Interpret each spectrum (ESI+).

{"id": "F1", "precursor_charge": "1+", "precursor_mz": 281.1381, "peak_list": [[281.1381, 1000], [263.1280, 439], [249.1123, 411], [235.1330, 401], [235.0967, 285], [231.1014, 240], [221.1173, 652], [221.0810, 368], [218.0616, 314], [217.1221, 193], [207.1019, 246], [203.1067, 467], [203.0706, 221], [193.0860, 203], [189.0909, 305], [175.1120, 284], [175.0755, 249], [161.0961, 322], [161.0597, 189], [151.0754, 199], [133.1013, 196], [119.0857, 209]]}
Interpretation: The ion is C15H21O5+. RT 375 s.
Assigned peaks: 119.0857 C9H11+; 133.1013 C10H13+; 151.0754 C9H11O2+; 161.0597 C10H9O2+; 161.0961 C11H13O+; 175.0755 C11H11O2+; 175.1120 C12H15O+; 189.0909 C12H13O2+ (C3H8O3 lost); 193.0860 C11H13O3+ (C4H8O2 lost); 203.0706 C12H11O3+ (C3H10O2 lost); 203.1067 C13H15O2+ (C2H6O3 lost); 207.1019 C12H15O3+ (C3H6O2 lost); 217.1221 C14H17O2+ (CH2O2 + H2O lost); 221.0810 C12H13O4+ (C3H8O lost); 221.1173 C13H17O3+ (C2H4O2 lost); 231.1014 C14H15O3+ (CH6O2 lost); 235.0967 C13H15O4+ (C2H6O lost); 235.1330 C14H19O3+ (CH2O2 lost); 249.1123 C14H17O4+ (CH4O lost); 263.1280 C15H19O4+ (H2O lost); 281.1381 C15H21O5+ precursor

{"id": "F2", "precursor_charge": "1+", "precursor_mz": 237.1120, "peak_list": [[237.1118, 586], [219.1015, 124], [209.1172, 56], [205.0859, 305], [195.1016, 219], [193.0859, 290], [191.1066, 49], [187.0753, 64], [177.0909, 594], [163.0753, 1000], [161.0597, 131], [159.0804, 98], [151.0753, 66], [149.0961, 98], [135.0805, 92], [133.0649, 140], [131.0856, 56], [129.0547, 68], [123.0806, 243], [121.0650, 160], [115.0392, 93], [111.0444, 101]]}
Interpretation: The ion is C13H17O4+. RT 375 s.
Assigned peaks: 111.0444 C6H7O2+; 115.0392 C5H7O3+; 121.0650 C8H9O+; 123.0806 C8H11O+; 129.0547 C6H9O3+; 131.0856 C10H11+; 133.0649 C9H9O+; 135.0805 C9H11O+; 149.0961 C10H13O+ (C3H4O3 lost); 151.0753 C9H11O2+ (C4H6O2 lost); 159.0804 C11H11O+ (C2H6O3 lost); 161.0597 C10H9O2+ (C3H8O2 lost); 163.0753 C10H11O2+ (C3H6O2 lost); 177.0909 C11H13O2+ (C2H4O2 lost); 187.0753 C12H11O2+ (CH6O2 lost); 191.1066 C12H15O2+ (CH2O2 lost); 193.0859 C11H13O3+ (C2H4O lost); 195.1016 C11H15O3+ (C2H2O lost); 205.0859 C12H13O3+ (CH4O lost); 209.1172 C12H17O3+ (CO lost); 219.1015 C13H15O3+ (H2O lost); 237.1118 C13H17O4+ precursor

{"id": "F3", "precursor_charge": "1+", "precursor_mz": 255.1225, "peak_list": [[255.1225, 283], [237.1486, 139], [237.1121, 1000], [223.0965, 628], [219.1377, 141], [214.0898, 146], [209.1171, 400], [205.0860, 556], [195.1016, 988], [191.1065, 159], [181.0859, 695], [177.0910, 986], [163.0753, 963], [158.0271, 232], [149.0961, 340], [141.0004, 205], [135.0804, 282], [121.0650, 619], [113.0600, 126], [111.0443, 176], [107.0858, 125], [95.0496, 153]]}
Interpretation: Ion C13H19O5+, likely [M+H]+ of C13H18O5; structure open. RT 375 s.
Assigned peaks: 95.0496 C6H7O+; 107.0858 C8H11+; 111.0443 C6H7O2+; 113.0600 C6H9O2+; 121.0650 C8H9O+; 135.0804 C9H11O+; 149.0961 C10H13O+; 163.0753 C10H11O2+ (C3H8O3 lost); 177.0910 C11H13O2+ (C2H6O3 lost); 181.0859 C10H13O3+ (C3H6O2 lost); 191.1065 C12H15O2+ (CH2O2 + H2O lost); 195.1016 C11H15O3+ (C2H4O2 lost); 205.0860 C12H13O3+ (CH6O2 lost); 209.1171 C12H17O3+ (CH2O2 lost); 223.0965 C12H15O4+ (CH4O lost); 237.1121 C13H17O4+ (H2O lost); 255.1225 C13H19O5+ precursor

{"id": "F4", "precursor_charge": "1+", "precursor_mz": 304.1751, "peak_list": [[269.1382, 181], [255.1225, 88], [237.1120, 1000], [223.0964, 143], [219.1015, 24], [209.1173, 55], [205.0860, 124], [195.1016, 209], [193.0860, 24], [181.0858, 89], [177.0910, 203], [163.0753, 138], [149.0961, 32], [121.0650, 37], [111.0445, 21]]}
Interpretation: The ion is C14H26NO6+. RT 375 s.
Assigned peaks: 163.0753 C10H11O2+; 177.0910 C11H13O2+; 195.1016 C11H15O3+; 205.0860 C12H13O3+ (C2H13NO3 lost); 209.1173 C12H17O3+ (C2H9NO3 lost); 223.0964 C12H15O4+ (C2H11NO2 lost); 237.1120 C13H17O4+ (CH9NO2 lost); 255.1225 C13H19O5+ (CH7NO lost); 269.1382 C14H21O5+ (H2O + NH3 lost)

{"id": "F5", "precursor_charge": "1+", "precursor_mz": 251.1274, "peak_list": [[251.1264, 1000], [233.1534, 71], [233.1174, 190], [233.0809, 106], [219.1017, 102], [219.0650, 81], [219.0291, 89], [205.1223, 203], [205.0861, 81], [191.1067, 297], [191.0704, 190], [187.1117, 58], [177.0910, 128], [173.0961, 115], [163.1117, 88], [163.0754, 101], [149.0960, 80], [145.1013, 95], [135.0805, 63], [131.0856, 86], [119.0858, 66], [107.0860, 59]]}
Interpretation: No confident match or formula. RT 376 s.

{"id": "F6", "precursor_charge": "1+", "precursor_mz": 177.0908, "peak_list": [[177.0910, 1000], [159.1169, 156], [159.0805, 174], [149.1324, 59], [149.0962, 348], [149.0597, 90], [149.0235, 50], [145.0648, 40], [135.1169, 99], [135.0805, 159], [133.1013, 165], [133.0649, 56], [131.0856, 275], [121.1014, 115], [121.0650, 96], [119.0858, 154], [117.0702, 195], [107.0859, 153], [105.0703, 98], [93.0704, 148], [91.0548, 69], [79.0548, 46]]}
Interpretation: The ion is C11H13O2+. May be an in-source fragment of F2. RT 377 s.
Assigned peaks: 79.0548 C6H7+ (C5H6O2 lost); 91.0548 C7H7+ (C4H6O2 lost); 93.0704 C7H9+ (C4H4O2 lost); 105.0703 C8H9+ (C3H4O2 lost); 107.0859 C8H11+ (C3H2O2 lost); 117.0702 C9H9+ (C2H4O2 lost); 119.0858 C9H11+ (C2H2O2 lost); 121.0650 C8H9O+ (C3H4O lost); 121.1014 C9H13+ (C2O2 lost); 131.0856 C10H11+ (CH2O2 lost); 133.0649 C9H9O+ (C2H4O lost); 133.1013 C10H13+ (CO2 lost); 135.0805 C9H11O+ (C2H2O lost); 145.0648 C10H9O+ (CH4O lost); 149.0597 C9H9O2+ (C2H4 lost); 149.0962 C10H13O+ (CO lost); 159.0805 C11H11O+ (H2O lost); 177.0910 C11H13O2+ precursor

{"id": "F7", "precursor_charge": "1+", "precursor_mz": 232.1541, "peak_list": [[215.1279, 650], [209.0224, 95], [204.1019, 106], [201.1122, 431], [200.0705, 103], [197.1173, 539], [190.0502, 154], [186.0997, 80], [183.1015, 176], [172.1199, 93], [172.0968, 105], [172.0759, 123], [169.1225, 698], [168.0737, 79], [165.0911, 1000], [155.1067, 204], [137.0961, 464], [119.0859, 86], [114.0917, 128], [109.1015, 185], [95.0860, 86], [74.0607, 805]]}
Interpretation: The ion is C11H22NO4+. RT 380 s.
Assigned peaks: 95.0860 C7H11+; 109.1015 C8H13+; 119.0859 C9H11+; 137.0961 C9H13O+ (C2H9NO3 lost); 155.1067 C9H15O2+ (C2H7NO2 lost); 165.0911 C10H13O2+ (CH9NO2 lost); 169.1225 C10H17O2+ (CH5NO2 lost); 172.0968 C8H14NO3+ (C3H8O lost); 183.1015 C10H15O3+ (CH7NO lost); 197.1173 C11H17O3+ (H2O + NH3 lost); 201.1122 C10H17O4+ (CH5N lost); 215.1279 C11H19O4+ (NH3 lost)

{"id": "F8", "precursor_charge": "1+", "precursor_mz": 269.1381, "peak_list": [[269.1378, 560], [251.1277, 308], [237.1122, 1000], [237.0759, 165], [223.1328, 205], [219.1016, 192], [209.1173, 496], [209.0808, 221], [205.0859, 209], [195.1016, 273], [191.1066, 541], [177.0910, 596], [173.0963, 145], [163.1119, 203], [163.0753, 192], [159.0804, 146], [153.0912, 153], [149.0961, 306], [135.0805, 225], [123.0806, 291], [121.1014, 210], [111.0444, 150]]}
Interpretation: Ion C14H21O5+, likely [M+H]+ of C14H20O5; structure open. RT 380 s.
Assigned peaks: 111.0444 C6H7O2+; 121.1014 C9H13+; 123.0806 C8H11O+; 135.0805 C9H11O+; 149.0961 C10H13O+; 153.0912 C9H13O2+; 159.0804 C11H11O+; 163.0753 C10H11O2+; 163.1119 C11H15O+; 173.0963 C12H13O+ (C2H8O4 lost); 177.0910 C11H13O2+ (C3H8O3 lost); 191.1066 C12H15O2+ (C2H6O3 lost); 195.1016 C11H15O3+ (C3H6O2 lost); 205.0859 C12H13O3+ (C2H8O2 lost); 209.0808 C11H13O4+ (C3H8O lost); 209.1173 C12H17O3+ (C2H4O2 lost); 219.1016 C13H15O3+ (CH6O2 lost); 223.1328 C13H19O3+ (CH2O2 lost); 237.1122 C13H17O4+ (CH4O lost); 251.1277 C14H19O4+ (H2O lost); 269.1378 C14H21O5+ precursor

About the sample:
Source given for the study: environmental samples
Study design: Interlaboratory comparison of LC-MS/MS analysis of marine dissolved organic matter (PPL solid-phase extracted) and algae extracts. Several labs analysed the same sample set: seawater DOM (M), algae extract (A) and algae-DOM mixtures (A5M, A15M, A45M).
Material: algae extract 5% in marine DOM
Extract: PPL solid-phase extraction
Method: laboratory 8
Study: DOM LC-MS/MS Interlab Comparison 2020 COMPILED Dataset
